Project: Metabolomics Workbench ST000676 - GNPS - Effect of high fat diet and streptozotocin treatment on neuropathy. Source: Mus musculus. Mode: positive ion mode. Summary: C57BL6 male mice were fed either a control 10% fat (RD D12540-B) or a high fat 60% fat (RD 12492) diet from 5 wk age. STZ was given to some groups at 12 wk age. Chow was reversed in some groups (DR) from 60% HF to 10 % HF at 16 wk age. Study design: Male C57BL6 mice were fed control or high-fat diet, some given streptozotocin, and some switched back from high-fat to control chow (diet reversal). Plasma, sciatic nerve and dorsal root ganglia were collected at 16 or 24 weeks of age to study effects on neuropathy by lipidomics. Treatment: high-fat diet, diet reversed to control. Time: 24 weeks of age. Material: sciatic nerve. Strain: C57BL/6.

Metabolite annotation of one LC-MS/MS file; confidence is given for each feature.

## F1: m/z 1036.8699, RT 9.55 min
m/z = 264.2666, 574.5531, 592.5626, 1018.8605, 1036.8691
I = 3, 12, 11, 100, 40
Likely formula C62H117NO10 ([M+H]+, ion C62H118NO10+). Class: Sphingolipids.
Possible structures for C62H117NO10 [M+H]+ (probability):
CCCCCCC=CCCCCCCCCCC(=O)OC1C(OCC(NC(=O)C(O)CCCCCCCCCCCCCCCCCC)C(O)C=CCCCCCCCCCCCCC)OC(CO)C(O)C1O (0.30)
CCCCCCC=CCCCCCCCCCC(=O)OC1C(OCC(NC(=O)C(O)CCCCCCCCCCCCCCCCCCCC)C(O)C=CCCCCCCCCCCC)OC(CO)C(O)C1O (0.05)
none of these (0.65)
Peaks:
574.5531 = C38H72NO2+
592.5626 = C38H74NO3+
1018.8605 = C62H116NO9+ loss of H2O
1036.8691 = C62H118NO10+ precursor

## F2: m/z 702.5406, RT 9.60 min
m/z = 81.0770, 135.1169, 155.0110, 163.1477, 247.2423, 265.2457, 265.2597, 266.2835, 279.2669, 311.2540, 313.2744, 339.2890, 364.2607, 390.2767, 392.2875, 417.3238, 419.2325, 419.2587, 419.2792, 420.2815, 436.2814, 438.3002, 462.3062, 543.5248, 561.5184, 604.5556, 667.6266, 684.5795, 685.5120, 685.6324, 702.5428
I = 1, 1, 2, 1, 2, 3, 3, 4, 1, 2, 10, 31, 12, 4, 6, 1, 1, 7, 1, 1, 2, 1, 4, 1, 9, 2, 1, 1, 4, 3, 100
Likely formula C39H76NO7P ([M+H]+, ion C39H77NO7P+).
Peaks:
155.0110 = C3H8O5P+
247.2423 = C18H31+
266.2835 = C18H36N+
279.2669 = C19H35O+
313.2744 = C19H37O3+
339.2890 = C21H39O3+
364.2607 = C18H39NO4P+
390.2767 = C20H41NO4P+
436.2814 = C21H43NO6P+
702.5428 = C39H77NO7P+ precursor

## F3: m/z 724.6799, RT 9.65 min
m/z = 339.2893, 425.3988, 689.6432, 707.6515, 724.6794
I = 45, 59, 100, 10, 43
Likely formula C45H86O5 ([M+NH4]+, ion C45H90NO5+).
Peaks:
339.2893 = C21H39O3+
425.3988 = C27H53O3+
689.6432 = C45H85O4+ loss of H2O + NH3
707.6515 = C45H87O5+ loss of NH3
724.6794 = C45H90NO5+ precursor

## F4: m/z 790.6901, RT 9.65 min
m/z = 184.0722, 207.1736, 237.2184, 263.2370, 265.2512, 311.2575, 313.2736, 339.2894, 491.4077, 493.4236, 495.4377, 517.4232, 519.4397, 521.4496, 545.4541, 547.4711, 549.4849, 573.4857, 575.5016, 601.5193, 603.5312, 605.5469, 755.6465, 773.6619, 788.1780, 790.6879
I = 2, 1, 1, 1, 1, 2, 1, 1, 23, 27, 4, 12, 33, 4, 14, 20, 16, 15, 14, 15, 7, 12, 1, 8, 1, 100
Level 3: TG 46:3 | C49H88O6 | [M+NH4]+.
Peaks:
311.2575 = C19H35O3+
313.2736 = C19H37O3+
491.4077 = C31H55O4+
493.4236 = C31H57O4+
495.4377 = C31H59O4+
517.4232 = C33H57O4+
519.4397 = C33H59O4+
545.4541 = C35H61O4+
547.4711 = C35H63O4+
549.4849 = C35H65O4+
573.4857 = C37H65O4+
575.5016 = C37H67O4+
601.5193 = C39H69O4+
603.5312 = C39H71O4+
605.5469 = C39H73O4+
773.6619 = C49H89O6+ loss of NH3
790.6879 = C49H92NO6+ precursor

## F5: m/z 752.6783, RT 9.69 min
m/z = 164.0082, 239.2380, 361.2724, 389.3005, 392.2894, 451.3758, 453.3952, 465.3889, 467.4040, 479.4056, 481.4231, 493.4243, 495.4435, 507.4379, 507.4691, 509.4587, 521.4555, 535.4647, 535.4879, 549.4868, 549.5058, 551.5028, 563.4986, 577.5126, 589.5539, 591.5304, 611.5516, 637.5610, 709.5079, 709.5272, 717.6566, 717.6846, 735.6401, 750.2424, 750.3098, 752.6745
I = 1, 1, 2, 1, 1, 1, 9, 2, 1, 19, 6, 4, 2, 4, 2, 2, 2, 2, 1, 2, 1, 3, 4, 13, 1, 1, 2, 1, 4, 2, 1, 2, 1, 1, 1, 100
Lipid: TG 43:1 (C46H86O6, [M+NH4]+). Only the total of carbons and double bonds is known.
Peaks:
239.2380 = C16H31O+
361.2724 = C23H37O3+
451.3758 = C28H51O4+
453.3952 = C28H53O4+
481.4231 = C30H57O4+
493.4243 = C31H57O4+
495.4435 = C31H59O4+
507.4379 = C32H59O4+
509.4587 = C32H61O4+
521.4555 = C33H61O4+
549.4868 = C35H65O4+
551.5028 = C35H67O4+
589.5539 = C39H73O3+
752.6745 = C46H90NO6+ precursor

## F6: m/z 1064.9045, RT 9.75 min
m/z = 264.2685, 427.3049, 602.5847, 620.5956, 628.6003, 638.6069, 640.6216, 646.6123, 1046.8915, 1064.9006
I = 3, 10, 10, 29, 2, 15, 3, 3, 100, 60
Likely formula C64H121NO10 ([M+H]+, ion C64H122NO10+). Class: Sphingolipids.
Possible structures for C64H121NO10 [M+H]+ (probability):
CCCCCCC=CCCCCCCCCCC(=O)OC1C(OCC(NC(=O)C(O)CCCCCCCCCCCCCCCCCCCC)C(O)C=CCCCCCCCCCCCCC)OC(CO)C(O)C1O (0.29)
none of these (0.71)
Peaks:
427.3049 = C24H43O6+
602.5847 = C40H76NO2+
620.5956 = C40H78NO3+
638.6069 = C40H80NO4+
1046.8915 = C64H120NO9+ loss of H2O
1064.9006 = C64H122NO10+ precursor

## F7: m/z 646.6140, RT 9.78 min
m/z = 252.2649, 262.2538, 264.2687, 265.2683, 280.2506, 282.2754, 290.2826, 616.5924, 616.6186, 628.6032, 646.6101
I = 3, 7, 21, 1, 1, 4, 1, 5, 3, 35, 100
Likely formula C42H79NO3 ([M+H]+, ion C42H80NO3+). Class: Sphingolipids.
Peaks:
262.2538 = C18H32N+
264.2687 = C18H34N+
628.6032 = C42H78NO2+ loss of H2O
646.6101 = C42H80NO3+ precursor

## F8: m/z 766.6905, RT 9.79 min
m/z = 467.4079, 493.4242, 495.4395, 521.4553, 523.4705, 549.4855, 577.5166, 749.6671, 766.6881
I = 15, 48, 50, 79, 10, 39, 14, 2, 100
triacylglycerol; TG 44:1; C47H88O6; [M+NH4]+.
Peaks:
467.4079 = C29H55O4+
493.4242 = C31H57O4+
495.4395 = C31H59O4+
521.4553 = C33H61O4+
523.4705 = C33H63O4+
549.4855 = C35H65O4+
577.5166 = C37H69O4+
766.6881 = C47H92NO6+ precursor

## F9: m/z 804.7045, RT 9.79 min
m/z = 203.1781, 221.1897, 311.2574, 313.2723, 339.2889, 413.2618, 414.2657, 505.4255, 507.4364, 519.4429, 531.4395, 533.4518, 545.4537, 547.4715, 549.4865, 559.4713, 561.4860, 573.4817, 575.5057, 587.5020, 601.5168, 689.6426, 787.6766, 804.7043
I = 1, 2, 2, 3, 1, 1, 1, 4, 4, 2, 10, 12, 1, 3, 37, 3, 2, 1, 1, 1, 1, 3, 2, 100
triacylglycerol; TG 47:3; C50H90O6; [M+NH4]+.
Peaks:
221.1897 = C15H25O+
311.2574 = C19H35O3+
313.2723 = C19H37O3+
505.4255 = C32H57O4+
519.4429 = C33H59O4+
531.4395 = C34H59O4+
547.4715 = C35H63O4+
549.4865 = C35H65O4+
559.4713 = C36H63O4+
561.4860 = C36H65O4+
689.6426 = C45H85O4+
787.6766 = C50H91O6+ loss of NH3
804.7043 = C50H94NO6+ precursor

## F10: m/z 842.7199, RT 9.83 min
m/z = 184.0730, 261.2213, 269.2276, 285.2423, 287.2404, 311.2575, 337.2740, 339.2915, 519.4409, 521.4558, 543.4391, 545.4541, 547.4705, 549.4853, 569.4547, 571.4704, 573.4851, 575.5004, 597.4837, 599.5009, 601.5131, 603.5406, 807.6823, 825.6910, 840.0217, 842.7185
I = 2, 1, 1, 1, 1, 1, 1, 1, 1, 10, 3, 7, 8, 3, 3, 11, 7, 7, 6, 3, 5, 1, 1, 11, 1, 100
Lipid: TG 50:5 (C53H92O6, [M+NH4]+).
Peaks:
261.2213 = C18H29O+
269.2276 = C20H29+
285.2423 = C17H33O3+
311.2575 = C19H35O3+
337.2740 = C21H37O3+
519.4409 = C33H59O4+
521.4558 = C33H61O4+
543.4391 = C35H59O4+
545.4541 = C35H61O4+
547.4705 = C35H63O4+
549.4853 = C35H65O4+
569.4547 = C37H61O4+
571.4704 = C37H63O4+
573.4851 = C37H65O4+
575.5004 = C37H67O4+
599.5009 = C39H67O4+
807.6823 = C53H91O5+ loss of H2O + NH3
842.7185 = C53H96NO6+ precursor

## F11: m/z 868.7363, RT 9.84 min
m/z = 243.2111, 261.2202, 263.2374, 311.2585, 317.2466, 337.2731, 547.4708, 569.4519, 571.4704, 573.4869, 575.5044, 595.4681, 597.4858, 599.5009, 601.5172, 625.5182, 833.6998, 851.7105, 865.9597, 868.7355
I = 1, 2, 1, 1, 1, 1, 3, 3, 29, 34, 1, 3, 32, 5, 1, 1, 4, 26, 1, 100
Level 3: TG 52:6 | C55H94O6 | [M+NH4]+.
Peaks:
261.2202 = C18H29O+
547.4708 = C35H63O4+
571.4704 = C37H63O4+
573.4869 = C37H65O4+
575.5044 = C37H67O4+
597.4858 = C39H65O4+
599.5009 = C39H67O4+
601.5172 = C39H69O4+
833.6998 = C55H93O5+ loss of H2O + NH3
851.7105 = C55H95O6+ loss of NH3
868.7355 = C55H98NO6+ precursor

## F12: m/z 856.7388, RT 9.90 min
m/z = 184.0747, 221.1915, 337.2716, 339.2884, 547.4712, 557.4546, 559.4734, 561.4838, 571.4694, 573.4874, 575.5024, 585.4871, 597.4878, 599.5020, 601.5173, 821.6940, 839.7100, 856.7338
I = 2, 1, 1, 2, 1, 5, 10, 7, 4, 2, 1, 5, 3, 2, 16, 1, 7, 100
Lipid: TG 51:5 (C54H94O6, [M+NH4]+). Sum composition; the individual chains are not resolved.
Peaks:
337.2716 = C21H37O3+
339.2884 = C21H39O3+
547.4712 = C35H63O4+
557.4546 = C36H61O4+
559.4734 = C36H63O4+
571.4694 = C37H63O4+
573.4874 = C37H65O4+
575.5024 = C37H67O4+
585.4871 = C38H65O4+
597.4878 = C39H65O4+
599.5020 = C39H67O4+
601.5173 = C39H69O4+
839.7100 = C54H95O6+ loss of NH3
856.7338 = C54H98NO6+ precursor

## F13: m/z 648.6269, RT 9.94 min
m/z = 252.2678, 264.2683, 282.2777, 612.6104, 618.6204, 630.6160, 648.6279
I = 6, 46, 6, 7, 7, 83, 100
Fragments are those of a ceramide. Mass fits Cer 18:1;O2/24:1, C42H81NO3, as [M+H]+.
Peaks:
252.2678 = C17H34N+
264.2683 = C18H34N+
282.2777 = C18H36NO+
612.6104 = C42H78NO+ loss of 2 H2O
618.6204 = C41H80NO2+ loss of CH2O
630.6160 = C42H80NO2+ loss of H2O
648.6279 = C42H82NO3+ precursor

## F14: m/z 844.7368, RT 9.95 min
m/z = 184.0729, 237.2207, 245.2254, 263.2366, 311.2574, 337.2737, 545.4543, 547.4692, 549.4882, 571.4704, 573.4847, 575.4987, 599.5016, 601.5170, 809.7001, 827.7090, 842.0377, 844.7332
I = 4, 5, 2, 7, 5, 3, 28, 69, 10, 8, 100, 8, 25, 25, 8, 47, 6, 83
Level 3: TG 50:4 | C53H94O6 | [M+NH4]+.
Peaks:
237.2207 = C16H29O+
263.2366 = C18H31O+
311.2574 = C19H35O3+
545.4543 = C35H61O4+
547.4692 = C35H63O4+
549.4882 = C35H65O4+
571.4704 = C37H63O4+
573.4847 = C37H65O4+
599.5016 = C39H67O4+
601.5170 = C39H69O4+
809.7001 = C53H93O5+ loss of H2O + NH3
827.7090 = C53H95O6+ loss of NH3
844.7332 = C53H98NO6+ precursor

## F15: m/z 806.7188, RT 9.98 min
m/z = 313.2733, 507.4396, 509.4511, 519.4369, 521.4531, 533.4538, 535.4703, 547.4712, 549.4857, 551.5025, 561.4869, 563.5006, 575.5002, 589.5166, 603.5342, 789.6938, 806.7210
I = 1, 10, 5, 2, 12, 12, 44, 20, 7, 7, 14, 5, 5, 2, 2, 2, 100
triacylglycerol; TG 47:2; C50H92O6; [M+NH4]+.
Peaks:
507.4396 = C32H59O4+
521.4531 = C33H61O4+
533.4538 = C34H61O4+
535.4703 = C34H63O4+
547.4712 = C35H63O4+
549.4857 = C35H65O4+
551.5025 = C35H67O4+
561.4869 = C36H65O4+
563.5006 = C36H67O4+
575.5002 = C37H67O4+
589.5166 = C38H69O4+
603.5342 = C39H71O4+
806.7210 = C50H96NO6+ precursor

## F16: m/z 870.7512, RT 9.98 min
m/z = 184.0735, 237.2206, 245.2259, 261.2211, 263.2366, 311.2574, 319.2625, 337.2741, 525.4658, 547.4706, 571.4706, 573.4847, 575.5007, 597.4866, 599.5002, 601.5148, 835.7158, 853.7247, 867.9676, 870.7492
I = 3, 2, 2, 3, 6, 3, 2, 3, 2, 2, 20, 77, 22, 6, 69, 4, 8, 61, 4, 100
Level 3: TG 52:5 | C55H96O6 | [M+NH4]+.
Peaks:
261.2211 = C18H29O+
263.2366 = C18H31O+
337.2741 = C21H37O3+
571.4706 = C37H63O4+
573.4847 = C37H65O4+
575.5007 = C37H67O4+
597.4866 = C39H65O4+
599.5002 = C39H67O4+
835.7158 = C55H95O5+ loss of H2O + NH3
853.7247 = C55H97O6+ loss of NH3
870.7492 = C55H100NO6+ precursor

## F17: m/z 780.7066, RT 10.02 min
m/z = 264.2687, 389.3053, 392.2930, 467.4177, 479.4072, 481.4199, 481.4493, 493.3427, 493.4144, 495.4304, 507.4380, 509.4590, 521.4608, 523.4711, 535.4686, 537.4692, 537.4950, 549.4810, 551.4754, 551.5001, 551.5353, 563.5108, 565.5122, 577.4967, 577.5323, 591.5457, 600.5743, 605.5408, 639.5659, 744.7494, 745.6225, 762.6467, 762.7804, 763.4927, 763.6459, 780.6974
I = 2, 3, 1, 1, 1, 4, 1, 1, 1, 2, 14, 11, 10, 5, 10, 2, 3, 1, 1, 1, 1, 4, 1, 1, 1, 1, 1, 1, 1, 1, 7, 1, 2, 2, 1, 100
[M+NH4]+ of TG 45:1, C48H90O6 (rule-based lipid annotation). Only the total of carbons and double bonds is known.
Peaks:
264.2687 = C18H34N+
389.3053 = C25H41O3+
479.4072 = C30H55O4+
507.4380 = C32H59O4+
509.4590 = C32H61O4+
523.4711 = C33H63O4+
535.4686 = C34H63O4+
551.5001 = C35H67O4+

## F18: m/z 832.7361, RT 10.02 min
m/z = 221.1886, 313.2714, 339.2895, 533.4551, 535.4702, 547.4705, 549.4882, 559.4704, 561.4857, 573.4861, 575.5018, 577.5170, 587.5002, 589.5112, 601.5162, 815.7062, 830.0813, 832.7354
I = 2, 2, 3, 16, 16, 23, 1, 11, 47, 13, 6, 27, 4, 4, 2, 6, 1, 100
Lipid: TG 49:3 (C52H94O6, [M+NH4]+).
Peaks:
339.2895 = C21H39O3+
533.4551 = C34H61O4+
535.4702 = C34H63O4+
547.4705 = C35H63O4+
559.4704 = C36H63O4+
561.4857 = C36H65O4+
573.4861 = C37H65O4+
575.5018 = C37H67O4+
577.5170 = C37H69O4+
587.5002 = C38H67O4+
601.5162 = C39H69O4+
832.7354 = C52H98NO6+ precursor
